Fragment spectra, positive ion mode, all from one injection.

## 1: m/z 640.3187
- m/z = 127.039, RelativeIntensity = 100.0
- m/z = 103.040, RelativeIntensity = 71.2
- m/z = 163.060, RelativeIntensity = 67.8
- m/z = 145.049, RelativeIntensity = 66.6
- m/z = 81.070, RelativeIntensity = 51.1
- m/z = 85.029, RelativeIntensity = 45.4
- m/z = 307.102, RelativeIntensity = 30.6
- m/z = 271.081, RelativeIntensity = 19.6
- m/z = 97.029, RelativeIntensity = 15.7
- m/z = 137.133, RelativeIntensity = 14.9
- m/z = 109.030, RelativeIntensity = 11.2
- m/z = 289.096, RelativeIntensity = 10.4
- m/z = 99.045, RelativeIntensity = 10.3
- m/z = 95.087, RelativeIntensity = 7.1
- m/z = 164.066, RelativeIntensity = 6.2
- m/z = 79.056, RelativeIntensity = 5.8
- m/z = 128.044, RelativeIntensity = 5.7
Assigned ions: 163.060 C6H11O5+, 145.049 C6H9O4+, 127.039 C6H7O3+. Likely formula C28H46O15 ([M+NH4]+, ion C28H50NO15+). tR 3.5 min.

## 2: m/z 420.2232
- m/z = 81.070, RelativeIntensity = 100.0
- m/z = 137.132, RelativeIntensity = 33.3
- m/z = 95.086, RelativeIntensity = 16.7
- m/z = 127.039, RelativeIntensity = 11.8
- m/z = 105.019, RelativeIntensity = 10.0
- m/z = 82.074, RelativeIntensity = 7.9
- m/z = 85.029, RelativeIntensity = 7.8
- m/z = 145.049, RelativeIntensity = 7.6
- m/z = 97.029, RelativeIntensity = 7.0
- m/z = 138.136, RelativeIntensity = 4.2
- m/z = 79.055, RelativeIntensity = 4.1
Peaks explained: 137.132 C10H17+, 127.039 C6H7O3+, 95.086 C7H11+, 81.070 C6H9+. Likely formula C19H30O9 ([M+NH4]+, ion C19H34NO9+). tR 3.6 min.
Chance of each structure for C19H30O9 [M+NH4]+: C=CC(C)(CCC=C(C)C)OC1OC(COC(=O)CC(=O)O)C(O)C(O)C1O, p=44%; CC(C)=CCCC(C)=CCOC1OC(COC(=O)CC(=O)O)C(O)C(O)C1O, p=33%; not listed, p=23%

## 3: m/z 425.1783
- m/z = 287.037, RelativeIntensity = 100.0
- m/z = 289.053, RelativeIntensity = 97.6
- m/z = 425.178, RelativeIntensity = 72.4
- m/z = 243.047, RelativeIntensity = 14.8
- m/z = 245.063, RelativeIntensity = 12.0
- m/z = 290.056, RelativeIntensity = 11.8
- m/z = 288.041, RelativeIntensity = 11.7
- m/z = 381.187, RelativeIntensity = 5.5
Likely formula C19H30O9 ([M+Na]+, ion C19H30NaO9+). tR 3.6 min.
Chance of each structure for C19H30O9 [M+Na]+: C=CC(C)(CCC=C(C)C)OC1OC(COC(=O)CC(=O)O)C(O)C(O)C1O, p=49%; CC(C)=CCCC(C)=CCOC1OC(COC(=O)CC(=O)O)C(O)C(O)C1O, p=18%; not listed, p=33%

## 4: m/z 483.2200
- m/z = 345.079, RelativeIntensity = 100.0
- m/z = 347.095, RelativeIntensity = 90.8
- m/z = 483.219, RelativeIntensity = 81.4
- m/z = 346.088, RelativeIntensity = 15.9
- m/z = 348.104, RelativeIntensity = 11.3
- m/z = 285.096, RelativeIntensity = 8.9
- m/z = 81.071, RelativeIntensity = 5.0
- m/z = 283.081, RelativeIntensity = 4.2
Likely formula C22H36O10 ([M+Na]+, ion C22H36NaO10+). tR 3.6 min.
Chance of each structure for C22H36O10 [M+Na]+: C=CC(C)(CCC=C(C)C)OC1OC(COC(=O)CC(C)(O)CC(=O)O)C(O)C(O)C1O, p=30%; not listed, p=70%

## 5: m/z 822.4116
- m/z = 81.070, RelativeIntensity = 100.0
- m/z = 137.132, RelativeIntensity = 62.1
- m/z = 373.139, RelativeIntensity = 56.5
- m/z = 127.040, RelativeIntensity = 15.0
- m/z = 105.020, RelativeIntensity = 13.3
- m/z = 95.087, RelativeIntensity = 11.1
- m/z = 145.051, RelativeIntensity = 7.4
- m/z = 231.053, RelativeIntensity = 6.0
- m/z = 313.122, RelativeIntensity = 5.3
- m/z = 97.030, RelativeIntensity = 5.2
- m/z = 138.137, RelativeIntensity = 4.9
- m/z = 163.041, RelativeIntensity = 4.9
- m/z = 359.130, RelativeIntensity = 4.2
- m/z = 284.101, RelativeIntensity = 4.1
Fragments: 137.132 C10H17+, 95.087 C7H11+, 81.070 C6H9+. Composition C38H64NO18+; not identified further. tR 3.6 min.

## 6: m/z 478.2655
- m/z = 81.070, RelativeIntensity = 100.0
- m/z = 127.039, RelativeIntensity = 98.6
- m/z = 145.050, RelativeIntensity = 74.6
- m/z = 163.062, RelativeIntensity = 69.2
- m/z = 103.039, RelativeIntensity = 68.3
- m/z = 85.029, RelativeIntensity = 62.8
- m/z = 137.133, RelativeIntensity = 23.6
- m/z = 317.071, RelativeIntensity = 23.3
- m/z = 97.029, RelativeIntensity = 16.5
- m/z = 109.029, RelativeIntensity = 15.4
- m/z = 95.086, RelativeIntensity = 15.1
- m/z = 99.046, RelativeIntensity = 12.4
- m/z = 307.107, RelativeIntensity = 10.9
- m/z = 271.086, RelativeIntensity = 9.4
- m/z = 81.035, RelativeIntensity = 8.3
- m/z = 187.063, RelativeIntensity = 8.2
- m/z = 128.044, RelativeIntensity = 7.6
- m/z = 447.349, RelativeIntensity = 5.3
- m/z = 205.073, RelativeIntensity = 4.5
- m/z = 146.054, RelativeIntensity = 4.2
Composition C22H40NO10+; not identified further. tR 3.7 min.

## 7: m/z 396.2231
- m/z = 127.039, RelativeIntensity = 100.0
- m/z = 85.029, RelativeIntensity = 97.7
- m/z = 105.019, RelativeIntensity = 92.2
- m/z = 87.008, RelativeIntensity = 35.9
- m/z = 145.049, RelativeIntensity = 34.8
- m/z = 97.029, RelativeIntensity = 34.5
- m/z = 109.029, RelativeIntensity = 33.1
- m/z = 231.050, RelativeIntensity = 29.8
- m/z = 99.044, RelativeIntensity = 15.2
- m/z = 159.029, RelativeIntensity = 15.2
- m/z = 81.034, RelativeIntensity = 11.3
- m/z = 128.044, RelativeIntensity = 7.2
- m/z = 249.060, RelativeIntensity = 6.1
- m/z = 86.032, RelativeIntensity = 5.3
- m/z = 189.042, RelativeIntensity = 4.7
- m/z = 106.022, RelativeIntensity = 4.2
Likely formula C17H30O9 ([M+NH4]+, ion C17H34NO9+). Class: Fatty Acyls. tR 3.7 min.
Chance of each structure for C17H30O9 [M+NH4]+: CCCCCCCCOC1OC(COC(=O)CC(=O)O)C(O)C(O)C1O (in silico), p=17%; not listed, p=83%

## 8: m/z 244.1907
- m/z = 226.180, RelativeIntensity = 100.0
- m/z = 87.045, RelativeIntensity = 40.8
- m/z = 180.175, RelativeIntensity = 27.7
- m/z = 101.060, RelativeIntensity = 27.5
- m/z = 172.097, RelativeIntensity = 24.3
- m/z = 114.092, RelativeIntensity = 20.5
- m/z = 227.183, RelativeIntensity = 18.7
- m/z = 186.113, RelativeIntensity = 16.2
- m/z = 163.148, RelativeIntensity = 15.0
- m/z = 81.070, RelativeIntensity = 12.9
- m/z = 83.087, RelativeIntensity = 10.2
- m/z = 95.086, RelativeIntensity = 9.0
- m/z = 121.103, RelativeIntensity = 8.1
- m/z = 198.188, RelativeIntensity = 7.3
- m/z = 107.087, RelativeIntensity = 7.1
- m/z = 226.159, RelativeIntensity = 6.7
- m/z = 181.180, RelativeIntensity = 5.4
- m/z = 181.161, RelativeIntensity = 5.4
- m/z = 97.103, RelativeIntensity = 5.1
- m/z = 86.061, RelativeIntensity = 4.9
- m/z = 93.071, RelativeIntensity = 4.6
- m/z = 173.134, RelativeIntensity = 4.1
Peaks explained: 226.180 C13H24NO2+, 180.175 C12H22N+, 101.060 C5H9O2+, 87.045 C4H7O2+. Likely formula C13H25NO3 ([M+H]+, ion C13H26NO3+). tR 3.8 min.
Chance of each structure for C13H25NO3 [M+H]+: N-Undecanoylglycine, CCCCCCCCCCC(=O)NCC(=O)O, p=22%; not listed, p=78%

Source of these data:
Source: Zea mays
Acquired on: Q-Exactive
Method: Q-Exactive LC-MS/MS
Health: healthy
Study: 3D-Maize I
Repository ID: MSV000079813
